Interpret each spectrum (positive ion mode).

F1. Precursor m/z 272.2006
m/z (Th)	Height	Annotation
99.081	3
134.096	31	C9H12N+ loss of C9H14O
146.060	3	C9H8NO+ loss of C9H18
158.096	18	C11H12N+ loss of C7H14O
160.076	3	C10H10NO+ loss of C8H16
174.128	27	C12H16N+ loss of C6H10O
198.128	6	C14H16N+ loss of C4H10O
214.159	15	C15H20N+ loss of C3H6O
216.138	64	C14H18NO+ loss of C4H8
254.190	3	C18H24N+ loss of H2O
272.201	100	C18H26NO+ (precursor)
Identity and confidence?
C18H26NO+; most likely C18H25NO as [M+H]+. No structure assigned. Eluted at 465 s.

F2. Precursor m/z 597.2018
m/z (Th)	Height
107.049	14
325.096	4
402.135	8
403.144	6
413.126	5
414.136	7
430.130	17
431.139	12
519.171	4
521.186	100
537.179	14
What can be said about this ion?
No confident match or formula. Eluted at 478 s.

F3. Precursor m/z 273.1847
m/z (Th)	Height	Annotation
95.086	5	C7H11+ loss of C11H14O2
105.070	6	C8H9+ loss of C10H16O2
109.065	15	C7H9O+ loss of C11H16O
119.086	4	C9H11+ loss of C9H14O2
131.085	5	C10H11+ loss of C8H14O2
133.101	5	C10H13+ loss of C8H12O2
143.086	5	C11H11+ loss of C7H14O2
145.102	5	C11H13+ loss of C7H12O2
157.101	15	C12H13+ loss of C6H12O2
159.080	6	C11H11O+ loss of C7H14O
159.117	5	C12H15+ loss of C6H10O2
161.096	13	C11H13O+ loss of C7H12O
161.132	6	C12H17+ loss of C6H8O2
171.117	8	C13H15+ loss of C5H10O2
173.132	6	C13H17+ loss of C5H8O2
185.133	5	C14H17+ loss of C4H8O2
203.107	21	C13H15O2+ loss of C5H10
213.164	36	C16H21+ loss of C2H4O2
217.122	5	C14H17O2+ loss of C4H8
231.174	34	C16H23O+ loss of C2H2O
255.174	5	C18H23O+ loss of H2O
273.185	100	C18H25O2+ (precursor)
Best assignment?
Ion formula C18H25O2+; adduct and structure open. Eluted at 496 s.

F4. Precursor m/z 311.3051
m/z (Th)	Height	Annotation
126.091	16	C7H12NO+ loss of C12H27N
163.148	3
181.158	4
252.232	100	C16H30NO+ loss of C3H9N
311.305	75	C19H39N2O+ (precursor)
What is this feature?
Ion formula C19H39N2O+; adduct and structure open. Eluted at 473 s.

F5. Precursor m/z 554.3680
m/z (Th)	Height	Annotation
81.070	4	C6H9+
100.113	8	C6H14N+
144.102	8	C7H14NO2+
149.096	3	C10H13O+
199.011	3
236.149	26	C10H22NO5+
303.158	4
313.096	8
319.227	26	C20H31O3+
337.238	8	C20H33O4+
389.226	3
433.297	8	C29H39NO2+•
451.305	66	C26H43O6+ loss of C4H9NO2
467.302	6	C26H43O7+ loss of C4H9NO
495.294	53	C27H43O8+ loss of C3H9N
536.358	27	C30H50NO7+ loss of H2O
554.368	100	C30H52NO8+ (precursor)
Identity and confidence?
Formula only (level 4): ion C30H52NO8+; adduct uncertain. Eluted at 487 s.

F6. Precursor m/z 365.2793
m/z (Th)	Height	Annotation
100.076	7	C5H10NO+
107.086	6	C8H11+
109.101	8	C8H13+
121.101	6	C9H13+
123.117	6	C9H15+
149.132	7	C11H17+
159.117	5	C12H15+
161.038	14
163.148	7	C12H19+
175.148	6	C13H19+ loss of C8H18N2O3
201.164	6	C15H21+ loss of C6H16N2O3
213.164	6
245.226	20	C18H29+ loss of C3H8N2O3
257.226	17	C19H29+ loss of C2H8N2O3
269.226	43	C20H29+ loss of CH8N2O3
286.253	6	C20H32N+ loss of CH5NO3
287.237	28	C20H31O+ loss of CH6N2O2
304.263	78	C20H34NO+ loss of CH3NO2
329.260	8	C21H33N2O+ loss of 2 H2O
330.243	11	C21H32NO2+ loss of H2O + NH3
347.269	59	C21H35N2O2+ loss of H2O
365.279	100	C21H37N2O3+ (precursor)
Best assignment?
C21H37N2O3+; most likely C21H36N2O3 as [M+H]+. No structure assigned. Eluted at 502 s.

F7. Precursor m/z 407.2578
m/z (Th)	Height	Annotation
81.070	15	C6H9+
91.055	15	C7H7+
93.070	16	C7H9+
95.049	24	C6H7O+
105.070	19	C8H9+
107.086	12	C8H11+
119.086	19	C9H11+
121.101	11	C9H13+
131.086	13	C10H11+
143.086	19	C11H11+
145.101	23	C11H13+
151.076	15	C9H11O2+
157.101	23	C12H13+
159.117	15	C12H15+
165.092	11	C10H13O2+
169.101	10	C13H13+
171.117	16	C13H15+
199.112	16	C14H15O+
203.143	12	C14H19O+
209.133	11	C16H17+ loss of C11H18O3
286.194	10	C19H26O2+•
407.260	100	C27H35O3+ (precursor)
Best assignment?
Tentative composition C27H35O3+. Eluted at 480 s.

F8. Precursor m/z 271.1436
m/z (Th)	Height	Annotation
95.086	3	C7H11+ loss of C9H8N2O2
108.081	3	C7H10N+ loss of C9H9NO2
157.101	3	C12H13+ loss of C4H6N2O2
169.088	3
197.070	4
197.085	4
198.128	6	C14H16N+ loss of C2H3NO2
211.098	9
213.103	5	C13H13N2O+ loss of C3H6O
214.110	3
215.083	3	C12H11N2O2+ loss of C4H8
215.155	3	C14H19N2+ loss of C2O2
225.163	3
226.123	45	C15H16NO+ loss of CH3NO
227.118	5	C14H15N2O+ loss of C2H4O
228.126	27	C14H16N2O+•
239.118	3	C15H15N2O+ loss of CH4O
243.149	22	C15H19N2O+ loss of CO
253.135	4
255.112	10
256.120	34	C15H16N2O2+•
271.145	100	C16H19N2O2+ (precursor)
Which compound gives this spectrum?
C16H19N2O2+; most likely C16H18N2O2 as [M+H]+. No structure assigned. Eluted at 472 s.

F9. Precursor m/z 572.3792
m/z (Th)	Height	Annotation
100.113	12	C6H14N+
144.102	9	C7H14NO2+
162.113	5	C7H16NO3+
236.149	31	C10H22NO5+
263.201	5	C17H27O2+
301.217	4	C20H29O2+
319.227	23	C20H31O3+
337.237	6	C20H33O4+
418.281	41	C21H40NO7+ loss of C9H14O2
433.293	12
451.305	97	C26H43O6+ loss of C4H11NO3
495.295	100	C27H43O8+ loss of C3H11NO
514.338	37	C27H48NO8+ loss of C3H6O
536.359	63	C30H50NO7+ loss of 2 H2O
552.652	3
554.368	97	C30H52NO8+ loss of H2O
572.379	79	C30H54NO9+ (precursor)
Identity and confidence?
Level 4: C30H53NO9 | [M+H]+. Eluted at 492 s.

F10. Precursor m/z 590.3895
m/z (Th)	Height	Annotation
81.070	4
100.113	7	C6H14N+
116.107	4	C6H14NO+
134.081	5	C5H12NO3+
144.066	6	C6H10NO3+
144.102	5	C7H14NO2+
160.097	8	C7H14NO3+
190.072	6	C7H12NO5+
236.149	11	C10H22NO5+
290.160	25	C13H24NO6+
304.175	3
332.208	7	C16H30NO6+
346.223	7	C17H32NO6+
360.238	5	C18H34NO6+
388.269	4
402.288	3
430.281	4	C22H40NO7+ loss of C8H16O3
474.306	100	C24H44NO8+ loss of C6H12O2
475.313	33
476.322	81	C24H46NO8+ loss of C6H10O2
572.381	22	C30H54NO9+ loss of H2O
590.392	43	C30H56NO10+ (precursor)
What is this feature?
Formula only (level 4): C30H55NO10, [M+H]+. Eluted at 470 s.

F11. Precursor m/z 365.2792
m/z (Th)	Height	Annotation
95.086	5	C7H11+
100.076	19	C5H10NO+
107.086	8	C8H11+
109.101	9	C8H13+
121.101	14	C9H13+
123.117	6	C9H15+
141.102	5	C7H13N2O+
149.133	8	C11H17+
159.117	6	C12H15+
161.133	7	C12H17+
163.148	29	C12H19+
173.132	5	C13H17+ loss of C8H20N2O3
181.133	5	C10H17N2O+ loss of C11H20O2
199.149	6	C15H19+ loss of C6H18N2O3
201.163	10	C15H21+ loss of C6H16N2O3
209.128	5	C11H17N2O2+ loss of C10H20O
213.163	4
269.226	46	C20H29+ loss of CH8N2O3
304.263	5	C20H34NO+ loss of CH3NO2
329.260	21	C21H33N2O+ loss of 2 H2O
347.269	4	C21H35N2O2+ loss of H2O
365.279	100	C21H37N2O3+ (precursor)
What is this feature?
Tentative composition C21H37N2O3+. Eluted at 472 s.

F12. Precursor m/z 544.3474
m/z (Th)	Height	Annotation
100.112	8	C6H14N+
111.044	1	C6H7O2+
137.060	9	C8H9O2+
144.102	6	C7H14NO2+
162.112	3	C7H16NO3+
203.179	1
231.174	1	C16H23O+
236.149	23	C10H22NO5+
277.179	2	C17H25O3+
512.321	32	C27H46NO8+ loss of CH4O
526.338	1	C28H48NO8+ loss of H2O
544.347	100	C28H50NO9+ (precursor)
What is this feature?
Best formula C28H49NO9 as [M+H]+; not identified further. Eluted at 471 s.

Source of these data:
Source given for the study: environmental samples
Instrument: Q Exactive
Preparation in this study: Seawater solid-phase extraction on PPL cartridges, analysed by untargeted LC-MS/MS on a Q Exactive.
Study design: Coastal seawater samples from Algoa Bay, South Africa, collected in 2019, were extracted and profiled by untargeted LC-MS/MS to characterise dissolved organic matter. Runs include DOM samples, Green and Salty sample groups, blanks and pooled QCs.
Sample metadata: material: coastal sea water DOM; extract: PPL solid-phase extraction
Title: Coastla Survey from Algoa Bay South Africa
